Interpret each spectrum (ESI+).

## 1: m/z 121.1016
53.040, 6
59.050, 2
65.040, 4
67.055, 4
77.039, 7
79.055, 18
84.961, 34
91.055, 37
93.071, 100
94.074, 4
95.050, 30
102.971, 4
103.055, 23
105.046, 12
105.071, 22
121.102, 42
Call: Ion formula C9H13+; adduct and structure open. Observed at 17.1 min.
Fragment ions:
m/z 121.102 C9H13+ (precursor)
m/z 105.071 C8H9+ (loss of CH4)
m/z 93.071 C7H9+ (loss of C2H4)
m/z 91.055 C7H7+ (loss of C2H6)
m/z 79.055 C6H7+ (loss of C3H6)
m/z 77.039 C6H5+ (loss of C3H8)
m/z 67.055 C5H7+ (loss of C4H6)
m/z 53.040 C4H5+ (loss of C5H8)
Candidates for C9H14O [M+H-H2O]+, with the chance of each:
2-methylocta-3,5,7-trien-2-ol, C=CC=CC=CC(C)(C)O: 6%
nona-3,5,7-trien-2-ol, CC=CC=CC=CC(C)O: 6%
2,6-dimethylhept-5-en-3-yn-2-ol, CC(C)=CC#CC(C)(C)O: 4%
other: 84%

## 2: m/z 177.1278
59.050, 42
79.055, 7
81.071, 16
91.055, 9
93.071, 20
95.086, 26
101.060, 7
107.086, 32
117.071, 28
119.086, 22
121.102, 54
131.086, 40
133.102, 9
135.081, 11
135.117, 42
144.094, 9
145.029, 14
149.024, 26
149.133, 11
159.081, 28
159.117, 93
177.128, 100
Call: Ion formula C12H17O+; adduct and structure open. Observed at 17.1 min.
Fragment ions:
m/z 177.128 C12H17O+ (precursor)
m/z 159.117 C12H15+ (loss of H2O)
m/z 149.133 C11H17+ (loss of CO)
m/z 135.117 C10H15+ (loss of C2H2O)
m/z 135.081 C9H11O+ (loss of C3H6)
m/z 133.102 C10H13+ (loss of C2H4O)
m/z 131.086 C10H11+ (loss of C2H6O)
m/z 121.102 C9H13+ (loss of C3H4O)
m/z 119.086 C9H11+ (loss of C3H6O)
m/z 117.071 C9H9+ (loss of C3H8O)
m/z 107.086 C8H11+ (loss of C4H6O)
m/z 95.086 C7H11+ (loss of C5H6O)
m/z 93.071 C7H9+ (loss of C5H8O)
m/z 91.055 C7H7+ (loss of C5H10O)
m/z 81.071 C6H9+ (loss of C6H8O)
m/z 79.055 C6H7+ (loss of C6H10O)
m/z 59.050 C3H7O+

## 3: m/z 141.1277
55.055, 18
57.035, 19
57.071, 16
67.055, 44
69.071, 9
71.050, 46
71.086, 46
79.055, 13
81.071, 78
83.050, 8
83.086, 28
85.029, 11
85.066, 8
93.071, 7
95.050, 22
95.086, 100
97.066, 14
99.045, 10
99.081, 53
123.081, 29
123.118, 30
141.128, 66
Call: C9H17O+; most likely C9H16O as [M+H]+. No structure assigned. Observed at 17.1 min.
Fragment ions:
m/z 141.128 C9H17O+ (precursor)
m/z 123.118 C9H15+ (loss of H2O)
m/z 99.081 C6H11O+ (loss of C3H6)
m/z 97.066 C6H9O+ (loss of C3H8)
m/z 95.086 C7H11+ (loss of C2H6O)
m/z 93.071 C7H9+ (loss of C2H8O)
m/z 85.066 C5H9O+ (loss of C4H8)
m/z 83.086 C6H11+ (loss of C3H6O)
m/z 83.050 C5H7O+ (loss of C4H10)
m/z 81.071 C6H9+ (loss of C3H8O)
m/z 79.055 C6H7+ (loss of C3H10O)
m/z 71.086 C5H11+ (loss of C4H6O)
m/z 71.050 C4H7O+ (loss of C5H10)
m/z 69.071 C5H9+ (loss of C4H8O)
m/z 67.055 C5H7+ (loss of C4H10O)
m/z 57.071 C4H9+ (loss of C5H8O)
m/z 57.035 C3H5O+ (loss of C6H12)
m/z 55.055 C4H7+ (loss of C5H10O)

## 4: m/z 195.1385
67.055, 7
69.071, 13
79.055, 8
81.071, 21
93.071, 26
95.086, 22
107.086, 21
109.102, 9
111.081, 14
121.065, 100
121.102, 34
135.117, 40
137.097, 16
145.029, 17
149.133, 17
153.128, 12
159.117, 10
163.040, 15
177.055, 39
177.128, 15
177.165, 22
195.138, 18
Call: Ion formula C12H19O2+; adduct and structure open. Observed at 17.1 min.
Fragment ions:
m/z 195.138 C12H19O2+ (precursor)
m/z 177.128 C12H17O+ (loss of H2O)
m/z 159.117 C12H15+ (loss of 2 H2O)
m/z 153.128 C10H17O+ (loss of C2H2O)
m/z 149.133 C11H17+ (loss of CH2O2)
m/z 137.097 C9H13O+ (loss of C3H6O)
m/z 135.117 C10H15+ (loss of C2H4O2)
m/z 121.102 C9H13+ (loss of C3H6O2)
m/z 121.065 C8H9O+ (loss of C4H10O)
m/z 111.081 C7H11O+ (loss of C5H8O)
m/z 109.102 C8H13+ (loss of C4H6O2)
m/z 107.086 C8H11+ (loss of C4H8O2)
m/z 95.086 C7H11+
m/z 93.071 C7H9+
m/z 81.071 C6H9+
m/z 79.055 C6H7+
m/z 69.071 C5H9+
m/z 67.055 C5H7+

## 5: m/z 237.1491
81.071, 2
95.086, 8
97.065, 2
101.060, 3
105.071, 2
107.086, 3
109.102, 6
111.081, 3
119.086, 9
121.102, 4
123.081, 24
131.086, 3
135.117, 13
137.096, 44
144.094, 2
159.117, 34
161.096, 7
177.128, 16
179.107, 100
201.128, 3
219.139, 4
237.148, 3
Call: Ion formula C14H21O3+; adduct and structure open. Observed at 17.1 min.
Fragment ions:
m/z 237.148 C14H21O3+ (precursor)
m/z 179.107 C11H15O2+ (loss of C3H6O)
m/z 177.128 C12H17O+ (loss of C2H4O2)
m/z 161.096 C11H13O+ (loss of C3H8O2)
m/z 159.117 C12H15+ (loss of C2H6O3)
m/z 137.096 C9H13O+
m/z 135.117 C10H15+
m/z 123.081 C8H11O+
m/z 119.086 C9H11+
m/z 109.102 C8H13+
m/z 95.086 C7H11+

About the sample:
Source given for the study: C57BL/6
Instrument: Q-Exactive
Study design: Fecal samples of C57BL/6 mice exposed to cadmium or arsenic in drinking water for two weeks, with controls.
Method: nanoLC Q-Exactive positive DDA
Project: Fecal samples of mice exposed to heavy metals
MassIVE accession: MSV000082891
